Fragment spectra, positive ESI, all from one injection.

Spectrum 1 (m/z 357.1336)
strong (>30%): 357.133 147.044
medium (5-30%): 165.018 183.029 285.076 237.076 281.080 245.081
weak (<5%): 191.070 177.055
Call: [M+H]+ of C20H20O6; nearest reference CC(C)(O)C1Oc2cc3c(cc2C1O)C(=O)CC(c1ccc(O)cc1)O3, or a close isomer. RT = 2.8 min.
Fragment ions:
- 147.044 C9H7O2+
- 165.018 C8H5O4+ (loss of C12H16O2)
- 177.055 C10H9O3+ (loss of C10H12O3)
- 183.029 C8H7O5+ (loss of C12H14O)
- 191.070 C11H11O3+ (loss of C9H10O3)
- 237.076 C12H13O5+ (loss of C8H8O)
- 245.081 C14H13O4+ (loss of C6H8O2)
- 281.080 C17H13O4+ (loss of C3H8O2)
- 285.076 C16H13O5+ (loss of C4H8O)
- 357.133 precursor

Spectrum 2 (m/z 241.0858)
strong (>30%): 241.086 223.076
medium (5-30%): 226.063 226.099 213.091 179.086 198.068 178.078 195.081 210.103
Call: Likely formula C15H12O3 ([M+H]+, ion C15H13O3+). Estimated probability 0.91. RT = 12.6 min.
Fragment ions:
- 178.078 C14H10+•
- 179.086 C14H11+ (loss of CH2O3)
- 195.081 C14H11O+ (loss of CH2O2)
- 198.068 C13H10O2+•
- 213.091 C14H13O2+ (loss of CO)
- 223.076 C15H11O2+ (loss of H2O)
- 226.063 C14H10O3+•
- 241.086 precursor

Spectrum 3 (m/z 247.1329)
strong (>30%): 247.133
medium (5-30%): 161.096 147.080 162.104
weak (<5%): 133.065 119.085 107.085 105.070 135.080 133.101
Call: Ion formula C15H19O3+; adduct and structure open. Estimated probability 1.00. RT = 6.3 min.
Fragment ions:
- 105.070 C8H9+ (loss of C7H10O3)
- 107.085 C8H11+ (loss of C7H8O3)
- 119.085 C9H11+ (loss of C6H8O3)
- 133.065 C9H9O+ (loss of C6H10O2)
- 133.101 C10H13+ (loss of C5H6O3)
- 135.080 C9H11O+ (loss of C6H8O2)
- 147.080 C10H11O+ (loss of C5H8O2)
- 161.096 C11H13O+ (loss of C4H6O2)
- 162.104 C11H14O+•
- 247.133 precursor

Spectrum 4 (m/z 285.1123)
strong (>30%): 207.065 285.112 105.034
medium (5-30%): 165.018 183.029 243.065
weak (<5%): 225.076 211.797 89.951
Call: Ion formula C17H17O4+; adduct and structure open. Estimated probability 0.99. RT = 15.1 min.
Fragment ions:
- 105.034 C7H5O+ (loss of C10H12O3)
- 165.018 C8H5O4+ (loss of C9H12)
- 207.065 C11H11O4+ (loss of C6H6)
- 243.065 C14H11O4+ (loss of C3H6)
- 285.112 precursor

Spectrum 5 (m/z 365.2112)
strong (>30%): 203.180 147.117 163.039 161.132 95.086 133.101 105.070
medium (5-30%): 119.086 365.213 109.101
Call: Ion formula C24H29O3+; adduct and structure open. Class: Coumarins and derivatives. Estimated probability 1.00. RT = 11.8 min.
Fragment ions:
- 95.086 C7H11+
- 105.070 C8H9+
- 109.101 C8H13+
- 119.086 C9H11+
- 133.101 C10H13+
- 147.117 C11H15+
- 161.132 C12H17+
- 163.039 C9H7O3+
- 203.180 C15H23+ (loss of C9H6O3)
- 365.213 precursor

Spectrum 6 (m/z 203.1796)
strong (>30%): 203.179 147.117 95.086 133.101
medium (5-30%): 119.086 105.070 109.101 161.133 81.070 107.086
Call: Ion formula C15H23+; adduct and structure open. Estimated probability 1.00. RT = 11.7 min.
Fragment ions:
- 81.070 C6H9+ (loss of C9H14)
- 95.086 C7H11+ (loss of C8H12)
- 105.070 C8H9+ (loss of C7H14)
- 107.086 C8H11+ (loss of C7H12)
- 109.101 C8H13+ (loss of C7H10)
- 119.086 C9H11+ (loss of C6H12)
- 133.101 C10H13+ (loss of C5H10)
- 147.117 C11H15+ (loss of C4H8)
- 161.133 C12H17+ (loss of C3H6)
- 203.179 precursor

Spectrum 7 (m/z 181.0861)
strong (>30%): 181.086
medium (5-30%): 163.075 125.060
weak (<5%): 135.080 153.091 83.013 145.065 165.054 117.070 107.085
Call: Likely formula C10H12O3 ([M+H]+, ion C10H13O3+). Estimated probability 0.97. RT = 5.4 min.
Fragment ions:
- 83.013 C4H3O2+ (loss of C6H10O)
- 107.085 C8H11+ (loss of C2H2O3)
- 117.070 C9H9+ (loss of CH2O2 + H2O)
- 125.060 C7H9O2+ (loss of C3H4O)
- 135.080 C9H11O+ (loss of CH2O2)
- 145.065 C10H9O+ (loss of 2 H2O)
- 153.091 C9H13O2+ (loss of CO)
- 163.075 C10H11O2+ (loss of H2O)
- 165.054 C9H9O3+ (loss of CH4)
- 181.086 precursor
Ranked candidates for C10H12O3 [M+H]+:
- 6-ethyl-2,4-dihydroxy-3-methylbenzaldehyde, CCc1cc(O)c(C)c(O)c1C=O 26%
- 1-(2,4-dihydroxy-3-methylphenyl)propan-1-one, CCC(=O)c1ccc(O)c(C)c1O 5%
- not listed 69%

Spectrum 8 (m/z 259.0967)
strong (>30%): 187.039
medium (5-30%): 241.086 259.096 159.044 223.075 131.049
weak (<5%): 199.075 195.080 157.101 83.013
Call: Ion formula C15H15O4+; adduct and structure open. Estimated probability 1.00. RT = 8.4 min.
Fragment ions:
- 131.049 C9H7O+ (loss of C6H8O3)
- 159.044 C10H7O2+ (loss of C5H8O2)
- 187.039 C11H7O3+ (loss of C4H8O)
- 223.075 C15H11O2+ (loss of 2 H2O)
- 241.086 C15H13O3+ (loss of H2O)
- 259.096 precursor

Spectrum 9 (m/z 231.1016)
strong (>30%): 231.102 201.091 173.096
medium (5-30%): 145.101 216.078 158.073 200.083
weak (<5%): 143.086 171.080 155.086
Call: Ion formula C14H15O3+; adduct and structure open. Estimated probability 0.99. RT = 11.9 min.
Fragment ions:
- 143.086 C11H11+ (loss of C3H4O3)
- 145.101 C11H13+ (loss of C3H2O3)
- 155.086 C12H11+ (loss of C2H4O3)
- 158.073 C11H10O+•
- 171.080 C12H11O+ (loss of C2H4O2)
- 173.096 C12H13O+ (loss of C2H2O2)
- 200.083 C13H12O2+•
- 201.091 C13H13O2+ (loss of CH2O)
- 216.078 C13H12O3+•
- 231.102 precursor

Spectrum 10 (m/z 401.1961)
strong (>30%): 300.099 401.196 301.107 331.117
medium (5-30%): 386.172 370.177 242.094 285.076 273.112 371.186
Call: Level 2: Schisandrin B | C23H28O6 | [M+H]+ | COc1cc2c(c(OC)c1OC)-c1c(cc3c(c1OC)OCO3)CC(C)C(C)C2. RT = 14.4 min.
Fragment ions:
- 242.094 C15H14O3+•
- 273.112 C16H17O4+ (loss of C7H12O2)
- 285.076 C16H13O5+ (loss of C7H16O)
- 300.099 C17H16O5+•
- 301.107 C17H17O5+ (loss of C6H12O)
- 331.117 C18H19O6+ (loss of C5H10)
- 370.177 C22H26O5+•
- 386.172 C22H26O6+•
- 401.196 precursor

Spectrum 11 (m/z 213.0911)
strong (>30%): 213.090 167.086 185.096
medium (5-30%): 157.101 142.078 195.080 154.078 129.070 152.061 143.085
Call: Ion formula C14H13O2+; adduct and structure open. Estimated probability 1.00. RT = 7.4 min.
Fragment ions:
- 129.070 C10H9+ (loss of C4H4O2)
- 142.078 C11H10+•
- 143.085 C11H11+ (loss of C3H2O2)
- 152.061 C12H8+•
- 154.078 C12H10+•
- 157.101 C12H13+ (loss of C2O2)
- 167.086 C13H11+ (loss of CH2O2)
- 185.096 C13H13O+ (loss of CO)
- 195.080 C14H11O+ (loss of H2O)
- 213.090 precursor

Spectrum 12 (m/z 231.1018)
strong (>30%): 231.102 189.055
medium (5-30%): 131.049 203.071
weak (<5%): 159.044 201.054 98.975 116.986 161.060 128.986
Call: Ion formula C14H15O3+; adduct and structure open. Class: Coumarins and derivatives. Estimated probability 1.00. RT = 3.6 min.
Fragment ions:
- 131.049 C9H7O+ (loss of C5H8O2)
- 159.044 C10H7O2+ (loss of C4H8O)
- 189.055 C11H9O3+ (loss of C3H6)
- 201.054 C12H9O3+ (loss of C2H6)
- 203.071 C12H11O3+ (loss of C2H4)
- 231.102 precursor
Ranked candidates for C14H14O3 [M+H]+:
- C=C(C)Cc1c(OC)ccc2ccc(=O)oc12 (in silico) 10%
- CC=CCc1c(OC)ccc2ccc(=O)oc12 (in silico) 5%
- not listed 85%

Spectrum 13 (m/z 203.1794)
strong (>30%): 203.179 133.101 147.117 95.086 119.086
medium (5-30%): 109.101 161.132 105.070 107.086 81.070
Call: Ion formula C15H23+; adduct and structure open. Estimated probability 1.00. RT = 12.6 min.
Fragment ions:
- 81.070 C6H9+ (loss of C9H14)
- 95.086 C7H11+ (loss of C8H12)
- 105.070 C8H9+ (loss of C7H14)
- 107.086 C8H11+ (loss of C7H12)
- 109.101 C8H13+ (loss of C7H10)
- 119.086 C9H11+ (loss of C6H12)
- 133.101 C10H13+ (loss of C5H10)
- 147.117 C11H15+ (loss of C4H8)
- 161.132 C12H17+ (loss of C3H6)
- 203.179 precursor

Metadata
Instrument: Q Exactive
Method: ddMS2 collision energy 20 eV with in-source fragmentation
Material: NIH natural products library pooled plates 8, 10, 18, 20, 28
Run type: standard
Project: IIN - Benchmarking dataset - NIH Natural Products - Dilutions and in-source fragmentation experiments
